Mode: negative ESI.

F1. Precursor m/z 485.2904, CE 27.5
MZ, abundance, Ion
109.030, 184, C6H5O2-
123.009, 16, 
124.017, 29, C6H4O3-•
125.024, 36, C6H5O3-
137.024, 155, C7H5O3-
138.032, 25, C7H6O3-•
149.061, 32, C9H9O2-
151.040, 140, C8H7O3-
164.836, 34, 
179.071, 17, C10H11O3-
261.150, 19, C16H21O3-
332.234, 19, 
426.279, 42, C27H38O4-•
427.247, 21, 
452.258, 41, C28H36O5-•
467.191, 18, 
470.267, 238, C28H38O6-•
485.291, 999, C29H41O6- precursor
Annotation?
Likely formula C29H42O6 ([M-H]-, ion C29H41O6-). Estimated probability 0.99.

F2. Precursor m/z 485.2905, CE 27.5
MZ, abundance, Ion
110.001, 16, 
123.009, 34, 
123.045, 56, C7H7O2-
124.017, 29, 
137.025, 24, 
138.032, 20, 
151.040, 61, C8H7O3-
165.056, 46, C9H9O3-
219.139, 17, 
237.149, 999, C14H21O3-
238.153, 31, 
247.134, 47, C15H19O3-
413.307, 18, 
441.302, 17, 
455.279, 22, 
457.296, 23, 
470.303, 270, 
485.289, 246, C29H41O6- precursor
Identity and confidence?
Likely formula C29H42O6 ([M-H]-, ion C29H41O6-). Estimated probability 0.98.

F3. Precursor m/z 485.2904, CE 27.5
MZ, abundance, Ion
109.029, 23, C6H5O2-
110.037, 30, C6H6O2-•
123.009, 49, 
123.045, 24, C7H7O2-
124.016, 20, 
125.024, 12, C6H5O3-
137.024, 212, C7H5O3-
138.033, 45, C7H6O3-•
151.040, 93, C8H7O3-
166.027, 20, 
179.035, 38, C9H7O4-
237.150, 108, C14H21O3-
305.213, 34, C19H29O3- loss of C10H12O3
333.207, 47, C20H29O4- loss of C9H12O2
439.282, 11, 
457.294, 76, 
467.281, 16, C29H39O5- loss of H2O
485.291, 999, C29H41O6- precursor
What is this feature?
Likely formula C29H42O6 ([M-H]-, ion C29H41O6-). Estimated probability 0.99.

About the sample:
Organism listed for the study: Ardisia japonica
Mass spectrometer: Q Exactive
Data set: Reference metabolome of Ardisia japonica, several tissues, redundant spectra removed
